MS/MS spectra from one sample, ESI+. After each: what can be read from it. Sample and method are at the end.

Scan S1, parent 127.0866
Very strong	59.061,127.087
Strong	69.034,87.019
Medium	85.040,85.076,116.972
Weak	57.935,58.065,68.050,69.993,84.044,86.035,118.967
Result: Likely formula C6H10N2O ([M+H]+, ion C6H11N2O+). Confidence 0.93. Eluted at 534 s.
Candidates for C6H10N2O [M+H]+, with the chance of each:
2,4-dimethyl-4,5-dihydro-1H-pyrimidin-6-one, CC1=NC(C)CC(=O)N1 (31%)
other (69%)
Annotated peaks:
58.065 = C3H8N+ (C3H3NO lost)
59.061 = C2H7N2+ (C4H4O lost)
68.050 = C4H6N+ (C2H5NO lost)
69.034 = C4H5O+ (C2H6N2 lost)
84.044 = C4H6NO+ (C2H5N lost)
85.040 = C3H5N2O+ (C3H6 lost)
85.076 = C4H9N2+ (C2H2O lost)
127.087 = C6H11N2O+ precursor

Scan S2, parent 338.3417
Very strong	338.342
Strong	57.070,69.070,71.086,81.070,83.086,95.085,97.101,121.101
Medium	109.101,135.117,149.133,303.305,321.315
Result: C22H43NO, seen as [M+H]+: FA 22:1 amide. Double-bond position and branching are not determined. Eluted at 541 s.
Annotated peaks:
57.070 = C4H9+
69.070 = C5H9+
71.086 = C5H11+
81.070 = C6H9+
83.086 = C6H11+
95.085 = C7H11+
97.101 = C7H13+
109.101 = C8H13+
121.101 = C9H13+
135.117 = C10H15+
149.133 = C11H17+
303.305 = C22H39+ (H2O + NH3 lost)
321.315 = C22H41O+ (NH3 lost)
338.342 = C22H44NO+ precursor

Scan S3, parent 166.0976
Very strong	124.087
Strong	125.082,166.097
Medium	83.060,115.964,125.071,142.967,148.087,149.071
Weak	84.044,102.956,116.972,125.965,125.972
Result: Likely formula C8H11N3O ([M+H]+, ion C8H12N3O+). Confidence 0.95. Eluted at 549 s.
Annotated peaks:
83.060 = C4H7N2+ (C4H5NO lost)
84.044 = C4H6NO+ (C4H6N2 lost)
124.087 = C6H10N3+ (C2H2O lost)
125.071 = C6H9N2O+ (C2H3N lost)
148.087 = C8H10N3+ (H2O lost)
149.071 = C8H9N2O+ (NH3 lost)
166.097 = C8H12N3O+ precursor

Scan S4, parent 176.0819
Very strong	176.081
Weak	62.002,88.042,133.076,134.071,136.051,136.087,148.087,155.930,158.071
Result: Likely formula C9H9N3O ([M+H]+, ion C9H10N3O+). Confidence 0.89. Eluted at 553 s.
Candidates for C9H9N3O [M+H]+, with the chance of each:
2-methyl-3,5-dihydropyrido[2,3-b][1,4]diazepin-4-one, CC1=Nc2cccnc2NC(=O)C1 (10%)
4-methyl-1,3-dihydropyrido[3,4-b][1,4]diazepin-2-one, CC1=Nc2cnccc2NC(=O)C1 (5%)
2-methyl-3,5-dihydropyrido[3,4-b][1,4]diazepin-4-one, CC1=Nc2ccncc2NC(=O)C1 (3%)
other (82%)
Annotated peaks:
62.002 = C4N+
133.076 = C8H9N2+ (HNCO lost)
134.071 = C7H8N3+ (C2H2O lost)
136.051 = C6H6N3O+ (C3H4 lost)
148.087 = C8H10N3+ (CO lost)
158.071 = C9H8N3+ (H2O lost)
176.081 = C9H10N3O+ precursor

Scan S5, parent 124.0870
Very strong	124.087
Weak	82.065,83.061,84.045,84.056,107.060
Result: Composition C6H10N3+; not identified further. Confidence 1.00. Eluted at 553 s.
Annotated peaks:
82.065 = C5H8N+ (CH2N2 lost)
83.061 = C4H7N2+ (C2H3N lost)
84.056 = C3H6N3+ (C3H4 lost)
107.060 = C6H7N2+ (NH3 lost)
124.087 = C6H10N3+ precursor

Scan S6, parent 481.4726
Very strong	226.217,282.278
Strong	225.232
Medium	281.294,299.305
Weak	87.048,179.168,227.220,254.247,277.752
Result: Likely formula C30H60N2O2 ([M+H]+, ion C30H61N2O2+). Confidence 0.95. Eluted at 583 s.
Candidates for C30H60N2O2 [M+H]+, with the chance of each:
CCCCCCCCCCCCCCCC(=O)NCCNC(=O)CCCCCCCCCCC (in silico) (18%)
other (82%)
Annotated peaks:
225.232 = C14H29N2+
226.217 = C14H28NO+
254.247 = C16H32NO+
281.294 = C18H37N2+
282.278 = C18H36NO+
299.305 = C18H39N2O+

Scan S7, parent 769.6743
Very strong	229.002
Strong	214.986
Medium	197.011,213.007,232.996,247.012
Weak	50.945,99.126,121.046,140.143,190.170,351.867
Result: Unknown. Eluted at 598 s.

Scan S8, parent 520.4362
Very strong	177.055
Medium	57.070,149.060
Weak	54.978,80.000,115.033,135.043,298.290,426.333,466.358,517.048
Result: Likely formula C32H54O4 ([M+NH4]+, ion C32H58NO4+). Confidence 0.96. Eluted at 602 s.
Annotated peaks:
57.070 = C4H9+
135.043 = C8H7O2+
149.060 = C9H9O2+
177.055 = C10H9O3+

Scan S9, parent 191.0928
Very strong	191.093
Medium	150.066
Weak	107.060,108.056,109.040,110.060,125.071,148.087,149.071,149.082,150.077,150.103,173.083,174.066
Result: Composition C9H11N4O+; not identified further. Confidence 1.00. Eluted at 703 s.
Annotated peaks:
107.060 = C6H7N2+ (C3H4N2O lost)
108.056 = C5H6N3+ (C4H5NO lost)
109.040 = C5H5N2O+ (C4H6N2 lost)
110.060 = C6H8NO+ (C3H3N3 lost)
125.071 = C6H9N2O+ (C3H2N2 lost)
148.087 = C8H10N3+ (HNCO lost)
149.071 = C8H9N2O+ (CH2N2 lost)
149.082 = C7H9N4+ (C2H2O lost)
150.066 = C7H8N3O+ (C2H3N lost)
173.083 = C9H9N4+ (H2O lost)
174.066 = C9H8N3O+ (NH3 lost)
191.093 = C9H11N4O+ precursor

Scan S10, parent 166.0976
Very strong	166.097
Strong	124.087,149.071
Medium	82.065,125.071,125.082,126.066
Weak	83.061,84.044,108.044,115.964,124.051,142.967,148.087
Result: Composition C8H12N3O+; not identified further. Confidence 1.00. Eluted at 703 s.
Annotated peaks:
82.065 = C5H8N+ (C3H4N2O lost)
83.061 = C4H7N2+ (C4H5NO lost)
84.044 = C4H6NO+ (C4H6N2 lost)
108.044 = C6H6NO+ (C2H6N2 lost)
124.051 = C5H6N3O+ (C3H6 lost)
124.087 = C6H10N3+ (C2H2O lost)
125.071 = C6H9N2O+ (C2H3N lost)
126.066 = C5H8N3O+ (C3H4 lost)
148.087 = C8H10N3+ (H2O lost)
149.071 = C8H9N2O+ (NH3 lost)
166.097 = C8H12N3O+ precursor

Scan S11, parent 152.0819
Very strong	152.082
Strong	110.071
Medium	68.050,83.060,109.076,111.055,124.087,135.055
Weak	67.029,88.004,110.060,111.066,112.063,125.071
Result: Composition C7H10N3O+; not identified further. Confidence 1.00. Eluted at 704 s.
Annotated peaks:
67.029 = C3H3N2+ (C4H7NO lost)
68.050 = C4H6N+ (C3H4N2O lost)
83.060 = C4H7N2+ (C3H3NO lost)
109.076 = C6H9N2+ (HNCO lost)
110.060 = C6H8NO+ (CH2N2 lost)
110.071 = C5H8N3+ (C2H2O lost)
111.055 = C5H7N2O+ (C2H3N lost)
124.087 = C6H10N3+ (CO lost)
125.071 = C6H9N2O+ (HCN lost)
135.055 = C7H7N2O+ (NH3 lost)
152.082 = C7H10N3O+ precursor

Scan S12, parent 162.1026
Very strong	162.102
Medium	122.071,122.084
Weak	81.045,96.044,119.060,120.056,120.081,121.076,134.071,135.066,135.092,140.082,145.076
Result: Composition C9H12N3+; not identified further. Confidence 1.00. Eluted at 704 s.
Annotated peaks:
81.045 = C4H5N2+ (C5H7N lost)
119.060 = C7H7N2+ (C2H5N lost)
120.056 = C6H6N3+ (C3H6 lost)
120.081 = C8H10N+ (CH2N2 lost)
121.076 = C7H9N2+ (C2H3N lost)
122.071 = C6H8N3+ (C3H4 lost)
122.084 = C7H10N2+•
134.071 = C7H8N3+ (C2H4 lost)
135.092 = C8H11N2+ (HCN lost)
145.076 = C9H9N2+ (NH3 lost)
162.102 = C9H12N3+ precursor

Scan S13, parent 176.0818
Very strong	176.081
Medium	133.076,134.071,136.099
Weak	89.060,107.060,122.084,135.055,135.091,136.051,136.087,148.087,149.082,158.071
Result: Composition C9H10N3O+; not identified further. Confidence 0.99. Eluted at 705 s.
Annotated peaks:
107.060 = C6H7N2+ (C3H3NO lost)
122.084 = C7H10N2+•
133.076 = C8H9N2+ (HNCO lost)
134.071 = C7H8N3+ (C2H2O lost)
135.055 = C7H7N2O+ (C2H3N lost)
136.051 = C6H6N3O+ (C3H4 lost)
148.087 = C8H10N3+ (CO lost)
158.071 = C9H8N3+ (H2O lost)
176.081 = C9H10N3O+ precursor

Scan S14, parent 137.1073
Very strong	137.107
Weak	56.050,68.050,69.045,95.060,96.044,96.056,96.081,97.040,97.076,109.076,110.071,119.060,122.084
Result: Composition C8H13N2+; not identified further. Confidence 1.00. Eluted at 707 s.
Annotated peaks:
56.050 = C3H6N+ (C5H7N lost)
68.050 = C4H6N+ (C4H7N lost)
69.045 = C3H5N2+ (C5H8 lost)
95.060 = C5H7N2+ (C3H6 lost)
96.081 = C6H10N+ (C2H3N lost)
97.076 = C5H9N2+ (C3H4 lost)
109.076 = C6H9N2+ (C2H4 lost)
122.084 = C7H10N2+•
137.107 = C8H13N2+ precursor

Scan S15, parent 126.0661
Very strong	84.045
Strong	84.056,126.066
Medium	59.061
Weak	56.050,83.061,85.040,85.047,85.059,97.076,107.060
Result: Likely formula C5H7N3O ([M+H]+, ion C5H8N3O+). Confidence 0.93. Eluted at 707 s.
Candidates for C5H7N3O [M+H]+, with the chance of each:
2-amino-4-hydroxy-6-methylpyrimidine, Cc1cc(O)nc(N)n1 (28%)
other (72%)
Annotated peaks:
59.061 = C2H7N2+ (C3HNO lost)
83.061 = C4H7N2+ (HNCO lost)
84.045 = C4H6NO+ (CH2N2 lost)
84.056 = C3H6N3+ (C2H2O lost)
126.066 = C5H8N3O+ precursor

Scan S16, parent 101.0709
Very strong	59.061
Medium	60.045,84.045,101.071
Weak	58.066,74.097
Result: Likely formula C4H8N2O ([M+H]+, ion C4H9N2O+). Confidence 0.91. Eluted at 707 s.
Annotated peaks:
59.061 = C2H7N2+ (C2H2O lost)
60.045 = C2H6NO+ (C2H3N lost)
84.045 = C4H6NO+ (NH3 lost)
101.071 = C4H9N2O+ precursor

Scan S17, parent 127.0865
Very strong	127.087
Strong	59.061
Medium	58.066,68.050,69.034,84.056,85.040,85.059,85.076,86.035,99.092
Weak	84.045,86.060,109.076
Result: Likely formula C6H10N2O ([M+H]+, ion C6H11N2O+). Confidence 0.91. Eluted at 707 s.
Candidates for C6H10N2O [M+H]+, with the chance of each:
2,4-dimethyl-4,5-dihydro-1H-pyrimidin-6-one, CC1=NC(C)CC(=O)N1 (33%)
other (67%)
Annotated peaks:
58.066 = C3H8N+ (C3H3NO lost)
59.061 = C2H7N2+ (C4H4O lost)
68.050 = C4H6N+ (C2H5NO lost)
69.034 = C4H5O+ (C2H6N2 lost)
84.045 = C4H6NO+ (C2H5N lost)
85.040 = C3H5N2O+ (C3H6 lost)
85.076 = C4H9N2+ (C2H2O lost)
86.060 = C4H8NO+ (C2H3N lost)
99.092 = C5H11N2+ (CO lost)
109.076 = C6H9N2+ (H2O lost)
127.087 = C6H11N2O+ precursor

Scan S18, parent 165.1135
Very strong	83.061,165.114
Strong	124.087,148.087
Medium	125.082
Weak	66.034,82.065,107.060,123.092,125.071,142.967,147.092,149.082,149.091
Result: Composition C8H13N4+; not identified further. Confidence 1.00. Eluted at 708 s.
Annotated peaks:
66.034 = C4H4N+ (C4H9N3 lost)
83.061 = C4H7N2+ (C4H6N2 lost)
107.060 = C6H7N2+ (C2H6N2 lost)
123.092 = C7H11N2+ (CH2N2 lost)
124.087 = C6H10N3+ (C2H3N lost)
125.082 = C5H9N4+ (C3H4 lost)
148.087 = C8H10N3+ (NH3 lost)
149.082 = C7H9N4+ (CH4 lost)
165.114 = C8H13N4+ precursor

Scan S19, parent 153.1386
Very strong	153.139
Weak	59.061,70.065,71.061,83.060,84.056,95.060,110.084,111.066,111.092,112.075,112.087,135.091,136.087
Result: Composition C9H17N2+; not identified further. Confidence 0.98. Eluted at 708 s.
Annotated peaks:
59.061 = C2H7N2+ (C7H10 lost)
70.065 = C4H8N+ (C5H9N lost)
71.061 = C3H7N2+ (C6H10 lost)
83.060 = C4H7N2+ (C5H10 lost)
95.060 = C5H7N2+ (C4H10 lost)
111.092 = C6H11N2+ (C3H6 lost)
153.139 = C9H17N2+ precursor

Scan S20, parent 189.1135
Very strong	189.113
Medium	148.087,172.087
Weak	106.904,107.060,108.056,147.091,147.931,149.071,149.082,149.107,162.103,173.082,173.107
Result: Composition C10H13N4+; not identified further. Confidence 1.00. Eluted at 709 s.
Annotated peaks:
107.060 = C6H7N2+ (C4H6N2 lost)
108.056 = C5H6N3+ (C5H7N lost)
147.091 = C9H11N2+ (CH2N2 lost)
148.087 = C8H10N3+ (C2H3N lost)
149.082 = C7H9N4+ (C3H4 lost)
149.107 = C9H13N2+ (CN2 lost)
162.103 = C9H12N3+ (HCN lost)
172.087 = C10H10N3+ (NH3 lost)
173.082 = C9H9N4+ (CH4 lost)
189.113 = C10H13N4+ precursor

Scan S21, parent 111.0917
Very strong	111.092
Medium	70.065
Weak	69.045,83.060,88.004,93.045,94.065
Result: Composition C6H11N2+; not identified further. Confidence 1.00. Eluted at 709 s.
Annotated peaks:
69.045 = C3H5N2+ (C3H6 lost)
70.065 = C4H8N+ (C2H3N lost)
83.060 = C4H7N2+ (C2H4 lost)
111.092 = C6H11N2+ precursor

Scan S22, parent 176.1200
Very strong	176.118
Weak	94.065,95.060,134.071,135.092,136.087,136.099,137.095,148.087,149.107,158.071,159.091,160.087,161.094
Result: Composition C10H14N3+; not identified further. Confidence 0.92. Eluted at 709 s.
Annotated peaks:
94.065 = C6H8N+ (C4H6N2 lost)
95.060 = C5H7N2+ (C5H7N lost)
134.071 = C7H8N3+ (C3H6 lost)
135.092 = C8H11N2+ (C2H3N lost)
136.087 = C7H10N3+ (C3H4 lost)
136.099 = C8H12N2+•
137.095 = C7H11N3+•
148.087 = C8H10N3+ (C2H4 lost)
149.107 = C9H13N2+ (HCN lost)
159.091 = C10H11N2+ (NH3 lost)
160.087 = C9H10N3+ (CH4 lost)
161.094 = C9H11N3+•
176.118 = C10H14N3+ precursor

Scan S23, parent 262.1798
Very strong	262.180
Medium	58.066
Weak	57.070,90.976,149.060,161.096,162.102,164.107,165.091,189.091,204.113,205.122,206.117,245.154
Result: Composition C16H24NO2+; not identified further. Confidence 1.00. Eluted at 710 s.
Annotated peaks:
57.070 = C4H9+
58.066 = C3H8N+
149.060 = C9H9O2+
161.096 = C11H13O+
164.107 = C10H14NO+ (C6H10O lost)
189.091 = C12H13O2+ (C4H11N lost)
205.122 = C13H17O2+ (C3H7N lost)
206.117 = C12H16NO2+ (C4H8 lost)
245.154 = C16H21O2+ (NH3 lost)
262.180 = C16H24NO2+ precursor

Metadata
Organism: Rattus
Mass spectrometer: Q Exactive
Preparation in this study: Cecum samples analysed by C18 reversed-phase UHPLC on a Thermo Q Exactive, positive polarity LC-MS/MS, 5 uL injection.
Sample: run type: standard; material: standard mix; method: C18 reversed-phase UHPLC, Q Exactive, positive mode
Data set: SEED - Rat Cecum
Repository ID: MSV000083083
